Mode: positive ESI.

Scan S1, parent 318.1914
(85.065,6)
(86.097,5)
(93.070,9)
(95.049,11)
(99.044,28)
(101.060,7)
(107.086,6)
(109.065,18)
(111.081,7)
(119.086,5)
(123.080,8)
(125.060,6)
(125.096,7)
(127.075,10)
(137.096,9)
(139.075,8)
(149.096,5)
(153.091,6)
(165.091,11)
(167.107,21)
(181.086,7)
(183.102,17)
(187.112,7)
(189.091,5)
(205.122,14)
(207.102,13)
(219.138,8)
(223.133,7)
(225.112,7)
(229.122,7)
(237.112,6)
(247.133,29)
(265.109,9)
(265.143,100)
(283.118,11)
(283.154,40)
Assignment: C15H28NO6+; most likely C15H24O6 as [M+NH4]+. No structure assigned. (p = 0.96). Retention time: 223 s.
Peaks:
  283.154: C15H23O5+ loss of H2O + NH3
  265.143: C15H21O4+ loss of 2 H2O + NH3
  247.133: C15H19O3+ loss of H9NO3
  237.112: C13H17O4+ loss of C2H11NO2
  229.122: C15H17O2+ loss of H11NO4
  225.112: C12H17O4+ loss of C3H11NO2
  223.133: C13H19O3+ loss of C2H9NO3
  219.138: C14H19O2+ loss of CH9NO4
  207.102: C12H15O3+
  205.122: C13H17O2+
  189.091: C12H13O2+
  187.112: C13H15O+
  183.102: C10H15O3+
  167.107: C10H15O2+
  165.091: C10H13O2+
  153.091: C9H13O2+
  139.075: C8H11O2+
  137.096: C9H13O+
  127.075: C7H11O2+
  125.096: C8H13O+
  125.060: C7H9O2+
  119.086: C9H11+
  111.081: C7H11O+
  109.065: C7H9O+
  107.086: C8H11+
  101.060: C5H9O2+
  99.044: C5H7O2+
  95.049: C6H7O+
  93.070: C7H9+
  85.065: C5H9O+

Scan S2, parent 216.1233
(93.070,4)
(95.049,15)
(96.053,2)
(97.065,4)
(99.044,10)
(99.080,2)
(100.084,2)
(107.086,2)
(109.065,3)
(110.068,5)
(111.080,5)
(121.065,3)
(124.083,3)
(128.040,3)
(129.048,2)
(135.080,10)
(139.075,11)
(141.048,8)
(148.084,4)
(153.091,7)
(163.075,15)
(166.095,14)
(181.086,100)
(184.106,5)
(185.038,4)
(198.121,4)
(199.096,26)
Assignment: C10H18NO4+; most likely C10H14O4 as [M+NH4]+. No structure assigned. (p = 0.96). Retention time: 232 s.
Structure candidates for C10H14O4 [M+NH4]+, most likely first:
  1-(2-methyl-5-oxooxolan-2-yl)pentane-1,4-dione, CC(=O)CCC(=O)C1(C)CCC(=O)O1, p=0.41
  5-methyl-5-[(5-oxooxolan-2-yl)methyl]oxolan-2-one, CC1(CC2CCC(=O)O2)CCC(=O)O1, p=0.15
  Cephalosporolide F, CC1CCC2(CC3OC(=O)CC3O2)O1, p=0.05
  other, p=0.39
Peaks:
  199.096: C10H15O4+ loss of NH3
  181.086: C10H13O3+ loss of H2O + NH3
  163.075: C10H11O2+ loss of 2 H2O + NH3
  153.091: C9H13O2+ loss of CH5NO2
  139.075: C8H11O2+ loss of C2H7NO2
  111.080: C7H11O+
  99.044: C5H7O2+
  95.049: C6H7O+

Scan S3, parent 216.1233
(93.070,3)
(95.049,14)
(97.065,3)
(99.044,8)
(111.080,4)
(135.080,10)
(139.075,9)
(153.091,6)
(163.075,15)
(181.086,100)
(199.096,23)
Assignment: The ion is C10H18NO4+. (p = 1.00). Retention time: 226 s.
Peaks:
  199.096: C10H15O4+ loss of NH3
  181.086: C10H13O3+ loss of H2O + NH3
  163.075: C10H11O2+ loss of 2 H2O + NH3
  153.091: C9H13O2+ loss of CH5NO2
  139.075: C8H11O2+ loss of C2H7NO2
  111.080: C7H11O+
  99.044: C5H7O2+
  95.049: C6H7O+

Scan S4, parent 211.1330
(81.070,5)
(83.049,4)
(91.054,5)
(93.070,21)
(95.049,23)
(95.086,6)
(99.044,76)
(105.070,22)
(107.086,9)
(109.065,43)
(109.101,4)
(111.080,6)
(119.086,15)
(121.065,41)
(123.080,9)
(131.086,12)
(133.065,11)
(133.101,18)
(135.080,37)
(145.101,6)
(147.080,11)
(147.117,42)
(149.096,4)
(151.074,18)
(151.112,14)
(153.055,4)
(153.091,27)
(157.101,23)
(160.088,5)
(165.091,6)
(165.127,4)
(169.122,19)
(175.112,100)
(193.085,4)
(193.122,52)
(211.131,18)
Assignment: The ion is C12H19O3+. (p = 1.00). Retention time: 230 s.
Peaks:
  211.131: C12H19O3+ (precursor)
  193.122: C12H17O2+ loss of H2O
  175.112: C12H15O+ loss of 2 H2O
  169.122: C10H17O2+ loss of C2H2O
  165.127: C11H17O+ loss of CH2O2
  165.091: C10H13O2+ loss of C2H6O
  157.101: C12H13+ loss of 3 H2O
  153.091: C9H13O2+ loss of C3H6O
  153.055: C8H9O3+ loss of C4H10
  151.112: C10H15O+ loss of C2H4O2
  147.117: C11H15+ loss of CH2O2 + H2O
  147.080: C10H11O+ loss of C2H8O2
  145.101: C11H13+ loss of CH6O3
  133.065: C9H9O+ loss of C3H10O2
  131.086: C10H11+ loss of C2H8O3
  121.065: C8H9O+ loss of C4H10O2
  119.086: C9H11+ loss of C3H8O3
  111.080: C7H11O+
  109.101: C8H13+
  109.065: C7H9O+
  107.086: C8H11+
  105.070: C8H9+
  99.044: C5H7O2+
  95.086: C7H11+
  95.049: C6H7O+
  93.070: C7H9+
  91.054: C7H7+
  83.049: C5H7O+
  81.070: C6H9+

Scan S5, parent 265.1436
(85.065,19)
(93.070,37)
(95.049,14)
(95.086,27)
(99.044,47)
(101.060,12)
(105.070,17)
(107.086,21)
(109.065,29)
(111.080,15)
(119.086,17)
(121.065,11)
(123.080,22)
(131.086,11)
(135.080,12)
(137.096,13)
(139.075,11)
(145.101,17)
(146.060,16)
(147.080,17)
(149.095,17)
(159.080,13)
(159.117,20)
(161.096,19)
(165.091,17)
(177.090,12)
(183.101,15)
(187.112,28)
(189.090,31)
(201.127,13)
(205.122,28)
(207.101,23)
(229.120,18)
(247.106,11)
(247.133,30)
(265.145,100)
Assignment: The ion is C15H21O4+. (p = 1.00) Possibly an in-source product of S1. Retention time: 221 s.
Peaks:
  265.145: C15H21O4+ (precursor)
  247.133: C15H19O3+ loss of H2O
  207.101: C12H15O3+ loss of C3H6O
  205.122: C13H17O2+ loss of C2H4O2
  201.127: C14H17O+ loss of CH2O2 + H2O
  189.090: C12H13O2+ loss of C3H8O2
  187.112: C13H15O+ loss of C2H6O3
  183.101: C10H15O3+ loss of C5H6O
  177.090: C11H13O2+ loss of C4H8O2
  165.091: C10H13O2+
  161.096: C11H13O+
  159.117: C12H15+
  159.080: C11H11O+
  147.080: C10H11O+
  145.101: C11H13+
  139.075: C8H11O2+
  137.096: C9H13O+
  131.086: C10H11+
  121.065: C8H9O+
  119.086: C9H11+
  111.080: C7H11O+
  109.065: C7H9O+
  107.086: C8H11+
  105.070: C8H9+
  101.060: C5H9O2+
  99.044: C5H7O2+
  95.086: C7H11+
  95.049: C6H7O+
  93.070: C7H9+
  85.065: C5H9O+

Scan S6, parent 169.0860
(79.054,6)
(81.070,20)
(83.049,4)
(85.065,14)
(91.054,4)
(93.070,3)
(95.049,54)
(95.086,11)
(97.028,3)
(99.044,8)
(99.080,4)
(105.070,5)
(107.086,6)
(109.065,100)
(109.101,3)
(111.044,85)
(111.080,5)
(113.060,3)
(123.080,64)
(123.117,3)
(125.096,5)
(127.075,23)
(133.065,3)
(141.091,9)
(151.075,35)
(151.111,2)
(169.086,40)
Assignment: The ion is C9H13O3+. (p = 1.00). Retention time: 229 s.
Peaks:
  169.086: C9H13O3+ (precursor)
  151.075: C9H11O2+ loss of H2O
  141.091: C8H13O2+ loss of CO
  127.075: C7H11O2+ loss of C2H2O
  125.096: C8H13O+ loss of CO2
  111.080: C7H11O+ loss of C2H2O2
  111.044: C6H7O2+ loss of C3H6O
  109.065: C7H9O+ loss of C2H4O2
  107.086: C8H11+ loss of CH2O3
  105.070: C8H9+ loss of CH2O2 + H2O
  99.044: C5H7O2+ loss of C4H6O
  95.086: C7H11+ loss of C2H2O3
  95.049: C6H7O+ loss of C3H6O2
  85.065: C5H9O+ loss of C4H4O2
  81.070: C6H9+ loss of C3H4O3
  79.054: C6H7+ loss of C3H6O3

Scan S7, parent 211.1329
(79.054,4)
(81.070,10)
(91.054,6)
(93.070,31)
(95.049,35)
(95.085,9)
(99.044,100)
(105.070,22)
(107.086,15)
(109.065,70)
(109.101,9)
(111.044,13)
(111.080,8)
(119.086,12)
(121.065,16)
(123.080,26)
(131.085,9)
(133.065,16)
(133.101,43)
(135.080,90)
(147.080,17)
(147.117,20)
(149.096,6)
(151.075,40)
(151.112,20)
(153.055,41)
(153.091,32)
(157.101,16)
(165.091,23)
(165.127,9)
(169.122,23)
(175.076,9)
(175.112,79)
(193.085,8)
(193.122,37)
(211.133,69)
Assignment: The ion is C12H19O3+. (p = 1.00). Retention time: 224 s.
Peaks:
  211.133: C12H19O3+ (precursor)
  193.122: C12H17O2+ loss of H2O
  175.112: C12H15O+ loss of 2 H2O
  169.122: C10H17O2+ loss of C2H2O
  165.127: C11H17O+ loss of CH2O2
  165.091: C10H13O2+ loss of C2H6O
  157.101: C12H13+ loss of 3 H2O
  153.091: C9H13O2+ loss of C3H6O
  153.055: C8H9O3+ loss of C4H10
  151.112: C10H15O+ loss of C2H4O2
  151.075: C9H11O2+ loss of C3H8O
  147.117: C11H15+ loss of CH2O2 + H2O
  147.080: C10H11O+ loss of C2H8O2
  133.065: C9H9O+ loss of C3H10O2
  131.085: C10H11+ loss of C2H8O3
  121.065: C8H9O+ loss of C4H10O2
  119.086: C9H11+ loss of C3H8O3
  111.080: C7H11O+
  111.044: C6H7O2+
  109.101: C8H13+
  109.065: C7H9O+
  107.086: C8H11+
  105.070: C8H9+
  99.044: C5H7O2+
  95.085: C7H11+
  95.049: C6H7O+
  93.070: C7H9+
  91.054: C7H7+
  81.070: C6H9+
  79.054: C6H7+

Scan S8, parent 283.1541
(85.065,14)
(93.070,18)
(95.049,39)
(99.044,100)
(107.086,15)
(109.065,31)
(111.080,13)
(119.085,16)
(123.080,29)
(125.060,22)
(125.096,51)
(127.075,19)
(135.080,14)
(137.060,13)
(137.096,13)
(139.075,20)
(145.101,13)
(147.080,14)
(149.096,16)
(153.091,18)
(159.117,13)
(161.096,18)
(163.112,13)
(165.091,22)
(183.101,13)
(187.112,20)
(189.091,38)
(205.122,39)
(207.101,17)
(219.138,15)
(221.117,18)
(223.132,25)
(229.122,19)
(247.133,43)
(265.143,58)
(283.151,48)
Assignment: The ion is C15H23O5+. (p = 1.00). Retention time: 233 s.
Peaks:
  283.151: C15H23O5+ (precursor)
  265.143: C15H21O4+ loss of H2O
  247.133: C15H19O3+ loss of 2 H2O
  229.122: C15H17O2+ loss of 3 H2O
  223.132: C13H19O3+ loss of C2H4O2
  221.117: C13H17O3+ loss of C2H6O2
  219.138: C14H19O2+ loss of CH2O2 + H2O
  207.101: C12H15O3+ loss of C3H8O2
  205.122: C13H17O2+ loss of C2H6O3
  189.091: C12H13O2+ loss of C3H10O3
  187.112: C13H15O+ loss of C2H8O4
  183.101: C10H15O3+
  165.091: C10H13O2+
  163.112: C11H15O+
  161.096: C11H13O+
  159.117: C12H15+
  153.091: C9H13O2+
  147.080: C10H11O+
  145.101: C11H13+
  139.075: C8H11O2+
  137.096: C9H13O+
  137.060: C8H9O2+
  127.075: C7H11O2+
  125.096: C8H13O+
  125.060: C7H9O2+
  119.085: C9H11+
  111.080: C7H11O+
  109.065: C7H9O+
  107.086: C8H11+
  99.044: C5H7O2+
  95.049: C6H7O+
  93.070: C7H9+
  85.065: C5H9O+

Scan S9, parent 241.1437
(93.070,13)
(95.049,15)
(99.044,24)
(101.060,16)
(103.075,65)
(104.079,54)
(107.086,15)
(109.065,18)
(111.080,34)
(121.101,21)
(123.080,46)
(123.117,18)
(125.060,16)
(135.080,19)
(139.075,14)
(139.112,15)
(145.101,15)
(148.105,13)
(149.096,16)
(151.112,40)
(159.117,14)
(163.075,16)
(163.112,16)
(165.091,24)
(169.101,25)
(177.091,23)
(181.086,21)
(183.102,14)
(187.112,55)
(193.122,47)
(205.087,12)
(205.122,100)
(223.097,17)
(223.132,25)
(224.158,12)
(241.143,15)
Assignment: C13H21O4+; most likely C13H20O4 as [M+H]+. No structure assigned. (p = 0.96). Retention time: 225 s.
Structure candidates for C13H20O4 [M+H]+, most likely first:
  CC(=O)C=CC1(O)C2(C)COC1(C)CC(O)C2, p=0.41
  Aureonitol B, CCC=CC=C1COC2(CCC(CO)O2)C1O, p=0.08
  CC1CCC2CCOC3OC4CCC1C23OO4, p=0.05
  other, p=0.46
Peaks:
  241.143: C13H21O4+ (precursor)
  223.132: C13H19O3+ loss of H2O
  205.122: C13H17O2+ loss of 2 H2O
  193.122: C12H17O2+ loss of CH4O2
  187.112: C13H15O+ loss of 3 H2O
  183.102: C10H15O3+ loss of C3H6O
  181.086: C10H13O3+ loss of C3H8O
  177.091: C11H13O2+ loss of C2H8O2
  169.101: C13H13+ loss of H8O4
  165.091: C10H13O2+ loss of C3H8O2
  163.112: C11H15O+ loss of C2H6O3
  163.075: C10H11O2+ loss of C3H10O2
  159.117: C12H15+ loss of CH6O4
  151.112: C10H15O+ loss of C3H6O3
  145.101: C11H13+ loss of C2H8O4
  139.112: C9H15O+
  139.075: C8H11O2+
  125.060: C7H9O2+
  123.117: C9H15+
  111.080: C7H11O+
  109.065: C7H9O+
  107.086: C8H11+
  103.075: C5H11O2+
  101.060: C5H9O2+
  99.044: C5H7O2+
  95.049: C6H7O+
  93.070: C7H9+

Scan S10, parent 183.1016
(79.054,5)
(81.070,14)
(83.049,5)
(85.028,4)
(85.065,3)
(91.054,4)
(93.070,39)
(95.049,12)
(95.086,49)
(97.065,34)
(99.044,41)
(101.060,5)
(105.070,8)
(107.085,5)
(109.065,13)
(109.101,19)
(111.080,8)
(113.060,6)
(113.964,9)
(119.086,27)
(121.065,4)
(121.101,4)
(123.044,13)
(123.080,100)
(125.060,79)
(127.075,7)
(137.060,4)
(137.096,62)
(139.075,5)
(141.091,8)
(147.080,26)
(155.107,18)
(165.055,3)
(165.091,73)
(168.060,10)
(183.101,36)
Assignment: The ion is C10H15O3+. (p = 1.00). Retention time: 222 s.
Peaks:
  183.101: C10H15O3+ (precursor)
  165.091: C10H13O2+ loss of H2O
  155.107: C9H15O2+ loss of CO
  147.080: C10H11O+ loss of 2 H2O
  141.091: C8H13O2+ loss of C2H2O
  139.075: C8H11O2+ loss of C2H4O
  137.096: C9H13O+ loss of CH2O2
  137.060: C8H9O2+ loss of C2H6O
  127.075: C7H11O2+ loss of C3H4O
  125.060: C7H9O2+ loss of C3H6O
  123.044: C7H7O2+ loss of C3H8O
  119.086: C9H11+ loss of CH2O2 + H2O
  113.060: C6H9O2+ loss of C4H6O
  111.080: C7H11O+ loss of C3H4O2
  109.101: C8H13+ loss of C2H2O3
  109.065: C7H9O+ loss of C3H6O2
  107.085: C8H11+ loss of C2H4O3
  105.070: C8H9+ loss of C2H6O3
  101.060: C5H9O2+ loss of C5H6O
  99.044: C5H7O2+ loss of C5H8O
  97.065: C6H9O+ loss of C4H6O2
  95.086: C7H11+ loss of C3H4O3
  95.049: C6H7O+ loss of C4H8O2
  93.070: C7H9+ loss of C3H6O3
  91.054: C7H7+ loss of C3H8O3
  83.049: C5H7O+
  81.070: C6H9+
  79.054: C6H7+

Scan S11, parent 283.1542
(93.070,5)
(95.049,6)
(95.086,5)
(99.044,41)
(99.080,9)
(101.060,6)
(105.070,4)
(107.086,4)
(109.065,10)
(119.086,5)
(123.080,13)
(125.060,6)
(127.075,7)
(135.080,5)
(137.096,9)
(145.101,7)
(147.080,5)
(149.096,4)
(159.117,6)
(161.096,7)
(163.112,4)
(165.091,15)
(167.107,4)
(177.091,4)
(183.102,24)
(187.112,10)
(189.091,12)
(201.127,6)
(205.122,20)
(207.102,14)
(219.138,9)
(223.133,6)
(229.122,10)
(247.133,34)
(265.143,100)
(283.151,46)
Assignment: The ion is C15H23O5+. (p = 1.00). Retention time: 226 s.
Peaks:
  283.151: C15H23O5+ (precursor)
  265.143: C15H21O4+ loss of H2O
  247.133: C15H19O3+ loss of 2 H2O
  229.122: C15H17O2+ loss of 3 H2O
  223.133: C13H19O3+ loss of C2H4O2
  219.138: C14H19O2+ loss of CH2O2 + H2O
  207.102: C12H15O3+ loss of C3H8O2
  205.122: C13H17O2+ loss of C2H6O3
  201.127: C14H17O+ loss of CH6O4
  189.091: C12H13O2+ loss of C3H10O3
  187.112: C13H15O+ loss of C2H8O4
  183.102: C10H15O3+
  177.091: C11H13O2+
  167.107: C10H15O2+
  165.091: C10H13O2+
  161.096: C11H13O+
  159.117: C12H15+
  147.080: C10H11O+
  145.101: C11H13+
  137.096: C9H13O+
  127.075: C7H11O2+
  125.060: C7H9O2+
  119.086: C9H11+
  109.065: C7H9O+
  107.086: C8H11+
  101.060: C5H9O2+
  99.080: C6H11O+
  99.044: C5H7O2+
  95.086: C7H11+
  95.049: C6H7O+
  93.070: C7H9+

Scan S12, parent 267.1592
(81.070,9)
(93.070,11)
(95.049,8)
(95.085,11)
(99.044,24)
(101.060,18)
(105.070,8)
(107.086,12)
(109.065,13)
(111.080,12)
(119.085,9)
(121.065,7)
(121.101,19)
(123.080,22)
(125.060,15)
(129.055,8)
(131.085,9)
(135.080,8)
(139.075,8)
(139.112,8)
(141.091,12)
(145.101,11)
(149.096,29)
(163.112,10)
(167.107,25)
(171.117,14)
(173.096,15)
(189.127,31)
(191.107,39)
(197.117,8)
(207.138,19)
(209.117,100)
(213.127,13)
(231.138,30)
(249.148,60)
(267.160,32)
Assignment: The ion is C15H23O4+. (p = 1.00). Retention time: 222 s.
Peaks:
  267.160: C15H23O4+ (precursor)
  249.148: C15H21O3+ loss of H2O
  231.138: C15H19O2+ loss of 2 H2O
  213.127: C15H17O+ loss of 3 H2O
  209.117: C12H17O3+ loss of C3H6O
  207.138: C13H19O2+ loss of C2H4O2
  197.117: C11H17O3+ loss of C4H6O
  191.107: C12H15O2+ loss of C3H8O2
  189.127: C13H17O+ loss of C2H6O3
  173.096: C12H13O+ loss of C3H10O3
  171.117: C13H15+ loss of C2H8O4
  167.107: C10H15O2+
  163.112: C11H15O+
  145.101: C11H13+
  141.091: C8H13O2+
  139.112: C9H15O+
  139.075: C8H11O2+
  131.085: C10H11+
  129.055: C6H9O3+
  125.060: C7H9O2+
  121.065: C8H9O+
  119.085: C9H11+
  111.080: C7H11O+
  109.065: C7H9O+
  107.086: C8H11+
  105.070: C8H9+
  101.060: C5H9O2+
  99.044: C5H7O2+
  95.085: C7H11+
  95.049: C6H7O+
  93.070: C7H9+
  81.070: C6H9+

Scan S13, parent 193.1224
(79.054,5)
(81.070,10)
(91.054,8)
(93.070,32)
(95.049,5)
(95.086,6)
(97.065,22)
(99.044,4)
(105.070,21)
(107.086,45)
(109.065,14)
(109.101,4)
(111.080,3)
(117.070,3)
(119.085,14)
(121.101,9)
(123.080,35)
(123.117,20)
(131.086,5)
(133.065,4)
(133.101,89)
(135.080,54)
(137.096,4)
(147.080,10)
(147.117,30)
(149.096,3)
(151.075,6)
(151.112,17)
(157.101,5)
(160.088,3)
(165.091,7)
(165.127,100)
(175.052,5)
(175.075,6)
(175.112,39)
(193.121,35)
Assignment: The ion is C12H17O2+. (p = 1.00). Retention time: 225 s.
Peaks:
  193.121: C12H17O2+ (precursor)
  175.112: C12H15O+ loss of H2O
  165.127: C11H17O+ loss of CO
  165.091: C10H13O2+ loss of C2H4
  157.101: C12H13+ loss of 2 H2O
  151.112: C10H15O+ loss of C2H2O
  151.075: C9H11O2+ loss of C3H6
  147.117: C11H15+ loss of CH2O2
  147.080: C10H11O+ loss of C2H6O
  133.065: C9H9O+ loss of C3H8O
  131.086: C10H11+ loss of C2H6O2
  123.117: C9H15+ loss of C3H2O2
  119.085: C9H11+ loss of C3H6O2
  109.101: C8H13+ loss of C4H4O2
  109.065: C7H9O+ loss of C5H8O
  107.086: C8H11+ loss of C4H6O2
  105.070: C8H9+ loss of C4H8O2
  97.065: C6H9O+ loss of C6H8O
  95.086: C7H11+ loss of C5H6O2
  95.049: C6H7O+ loss of C6H10O
  93.070: C7H9+
  91.054: C7H7+
  81.070: C6H9+
  79.054: C6H7+

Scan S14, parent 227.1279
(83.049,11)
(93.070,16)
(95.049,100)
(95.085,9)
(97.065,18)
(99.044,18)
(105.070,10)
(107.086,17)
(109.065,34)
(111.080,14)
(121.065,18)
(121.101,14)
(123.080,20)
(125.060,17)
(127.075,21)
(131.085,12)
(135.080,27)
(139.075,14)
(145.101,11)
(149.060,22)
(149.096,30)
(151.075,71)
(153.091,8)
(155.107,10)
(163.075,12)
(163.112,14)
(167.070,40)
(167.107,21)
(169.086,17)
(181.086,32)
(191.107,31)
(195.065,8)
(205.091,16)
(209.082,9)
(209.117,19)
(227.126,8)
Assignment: The ion is C12H19O4+. (p = 1.00). Retention time: 232 s.
Peaks:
  227.126: C12H19O4+ (precursor)
  209.117: C12H17O3+ loss of H2O
  191.107: C12H15O2+ loss of 2 H2O
  181.086: C10H13O3+ loss of C2H6O
  169.086: C9H13O3+ loss of C3H6O
  167.107: C10H15O2+ loss of C2H4O2
  167.070: C9H11O3+ loss of C3H8O
  163.112: C11H15O+ loss of CH2O2 + H2O
  163.075: C10H11O2+ loss of C2H8O2
  155.107: C9H15O2+ loss of C3H4O2
  153.091: C9H13O2+ loss of C3H6O2
  151.075: C9H11O2+ loss of C3H8O2
  149.060: C9H9O2+ loss of C3H10O2
  145.101: C11H13+ loss of CH6O4
  139.075: C8H11O2+ loss of C4H8O2
  131.085: C10H11+ loss of C2H8O4
  127.075: C7H11O2+
  125.060: C7H9O2+
  121.065: C8H9O+
  111.080: C7H11O+
  109.065: C7H9O+
  107.086: C8H11+
  105.070: C8H9+
  99.044: C5H7O2+
  97.065: C6H9O+
  95.085: C7H11+
  95.049: C6H7O+
  93.070: C7H9+
  83.049: C5H7O+

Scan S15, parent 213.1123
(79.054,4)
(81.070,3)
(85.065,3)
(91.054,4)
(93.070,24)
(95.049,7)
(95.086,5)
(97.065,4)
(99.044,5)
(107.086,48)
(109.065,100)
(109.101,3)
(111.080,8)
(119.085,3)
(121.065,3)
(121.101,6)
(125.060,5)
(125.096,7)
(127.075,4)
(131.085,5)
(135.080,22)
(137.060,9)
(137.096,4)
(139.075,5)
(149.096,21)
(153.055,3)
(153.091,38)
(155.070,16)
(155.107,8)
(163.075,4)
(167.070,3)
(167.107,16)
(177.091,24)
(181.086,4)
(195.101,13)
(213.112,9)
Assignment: C11H17O4+; most likely C11H16O4 as [M+H]+. No structure assigned. (p = 0.88). Retention time: 234 s.
Peaks:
  213.112: C11H17O4+ (precursor)
  195.101: C11H15O3+ loss of H2O
  177.091: C11H13O2+ loss of 2 H2O
  167.107: C10H15O2+ loss of CH2O2
  155.107: C9H15O2+ loss of C2H2O2
  155.070: C8H11O3+ loss of C3H6O
  153.091: C9H13O2+ loss of C2H4O2
  139.075: C8H11O2+ loss of C3H6O2
  137.096: C9H13O+ loss of C2H4O3
  137.060: C8H9O2+ loss of C3H8O2
  131.085: C10H11+ loss of CH6O4
  127.075: C7H11O2+ loss of C4H6O2
  125.096: C8H13O+ loss of C3H4O3
  125.060: C7H9O2+ loss of C4H8O2
  111.080: C7H11O+
  109.065: C7H9O+
  107.086: C8H11+
  99.044: C5H7O2+
  97.065: C6H9O+
  95.086: C7H11+
  95.049: C6H7O+
  93.070: C7H9+

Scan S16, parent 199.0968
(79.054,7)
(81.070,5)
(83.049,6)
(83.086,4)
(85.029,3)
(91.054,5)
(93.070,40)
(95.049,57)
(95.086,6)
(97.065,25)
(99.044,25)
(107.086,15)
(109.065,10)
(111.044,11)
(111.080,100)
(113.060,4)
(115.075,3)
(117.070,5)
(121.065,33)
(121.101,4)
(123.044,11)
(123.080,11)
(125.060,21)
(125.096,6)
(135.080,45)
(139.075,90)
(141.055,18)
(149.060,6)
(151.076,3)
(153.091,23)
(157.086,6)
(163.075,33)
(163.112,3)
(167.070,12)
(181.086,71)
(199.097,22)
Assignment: C10H15O4+; most likely C10H14O4 as [M+H]+. No structure assigned. (p = 0.86). Retention time: 221 s.
Peaks:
  199.097: C10H15O4+ (precursor)
  181.086: C10H13O3+ loss of H2O
  167.070: C9H11O3+ loss of CH4O
  163.075: C10H11O2+ loss of 2 H2O
  157.086: C8H13O3+ loss of C2H2O
  153.091: C9H13O2+ loss of CH2O2
  149.060: C9H9O2+ loss of CH6O2
  141.055: C7H9O3+ loss of C3H6O
  139.075: C8H11O2+ loss of C2H4O2
  125.096: C8H13O+ loss of C2H2O3
  125.060: C7H9O2+ loss of C3H6O2
  123.044: C7H7O2+ loss of C3H8O2
  121.065: C8H9O+ loss of C2H6O3
  117.070: C9H9+ loss of CH6O4
  111.080: C7H11O+ loss of C3H4O3
  111.044: C6H7O2+ loss of C4H8O2
  109.065: C7H9O+ loss of C3H6O3
  107.086: C8H11+ loss of C2H4O4
  99.044: C5H7O2+
  97.065: C6H9O+
  95.086: C7H11+
  95.049: C6H7O+
  93.070: C7H9+
  91.054: C7H7+
  83.086: C6H11+
  83.049: C5H7O+
  81.070: C6H9+
  79.054: C6H7+

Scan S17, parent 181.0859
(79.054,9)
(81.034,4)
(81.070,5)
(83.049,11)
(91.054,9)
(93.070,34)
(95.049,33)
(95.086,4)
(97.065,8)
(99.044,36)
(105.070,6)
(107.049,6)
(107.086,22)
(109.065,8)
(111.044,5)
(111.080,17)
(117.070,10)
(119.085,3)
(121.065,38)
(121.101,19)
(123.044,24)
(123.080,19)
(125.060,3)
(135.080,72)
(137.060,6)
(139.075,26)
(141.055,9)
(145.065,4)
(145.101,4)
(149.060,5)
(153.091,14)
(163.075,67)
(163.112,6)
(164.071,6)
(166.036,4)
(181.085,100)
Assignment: The ion is C10H13O3+. May be an in-source fragment. (p = 1.00). Retention time: 224 s.
Peaks:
  181.085: C10H13O3+ (precursor)
  163.075: C10H11O2+ loss of H2O
  153.091: C9H13O2+ loss of CO
  149.060: C9H9O2+ loss of CH4O
  145.065: C10H9O+ loss of 2 H2O
  141.055: C7H9O3+ loss of C3H4
  139.075: C8H11O2+ loss of C2H2O
  137.060: C8H9O2+ loss of C2H4O
  125.060: C7H9O2+ loss of C3H4O
  123.044: C7H7O2+ loss of C3H6O
  121.065: C8H9O+ loss of C2H4O2
  119.085: C9H11+ loss of CH2O3
  117.070: C9H9+ loss of CH2O2 + H2O
  111.080: C7H11O+ loss of C3H2O2
  111.044: C6H7O2+ loss of C4H6O
  109.065: C7H9O+ loss of C3H4O2
  107.086: C8H11+ loss of C2H2O3
  107.049: C7H7O+ loss of C3H6O2
  105.070: C8H9+ loss of C2H4O3
  99.044: C5H7O2+ loss of C5H6O
  97.065: C6H9O+ loss of C4H4O2
  95.086: C7H11+ loss of C3H2O3
  95.049: C6H7O+ loss of C4H6O2
  93.070: C7H9+ loss of C3H4O3
  91.054: C7H7+ loss of C3H6O3
  83.049: C5H7O+ loss of C5H6O2
  81.070: C6H9+
  81.034: C5H5O+
  79.054: C6H7+

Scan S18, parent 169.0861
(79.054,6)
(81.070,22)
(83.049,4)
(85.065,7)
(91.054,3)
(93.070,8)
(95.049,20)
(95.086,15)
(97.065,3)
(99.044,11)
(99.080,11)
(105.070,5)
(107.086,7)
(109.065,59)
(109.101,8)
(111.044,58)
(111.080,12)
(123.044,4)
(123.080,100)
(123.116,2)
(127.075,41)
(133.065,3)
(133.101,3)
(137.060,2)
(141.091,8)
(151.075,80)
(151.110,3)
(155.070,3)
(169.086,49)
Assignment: Level 3: related to the [M+H-H2O]+ ion of 3,4-dihydroxyphenylglycol, OCC(O)c1ccc(O)c(O)c1, with +CH4 (+16.0313 Da). That gives C9H13O3+. The scaffold is a hypothesis. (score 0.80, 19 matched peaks). Retention time: 223 s.
Peaks:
  169.086: C9H13O3+ (precursor)
  155.070: C8H11O3+ loss of CH2
  151.075: C9H11O2+ loss of H2O
  141.091: C8H13O2+ loss of CO
  127.075: C7H11O2+ loss of C2H2O
  123.044: C7H7O2+ loss of C2H6O
  111.080: C7H11O+ loss of C2H2O2
  111.044: C6H7O2+ loss of C3H6O
  109.065: C7H9O+ loss of C2H4O2
  107.086: C8H11+ loss of CH2O3
  99.080: C6H11O+ loss of C3H2O2
  97.065: C6H9O+ loss of C3H4O2
  95.086: C7H11+ loss of C2H2O3
  95.049: C6H7O+ loss of C3H6O2
  93.070: C7H9+ loss of C2H4O3
  83.049: C5H7O+ loss of C4H6O2
  81.070: C6H9+ loss of C3H4O3
  79.054: C6H7+ loss of C3H6O3

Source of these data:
Source given for the study: environmental samples
Acquired on: Q Exactive
Preparation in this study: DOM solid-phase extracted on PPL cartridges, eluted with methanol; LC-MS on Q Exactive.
Setting: water depth 12 m
Material: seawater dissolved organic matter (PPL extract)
Extract: PPL solid-phase extraction, methanol
Project: DOM - Patagonia Fjord
Accession: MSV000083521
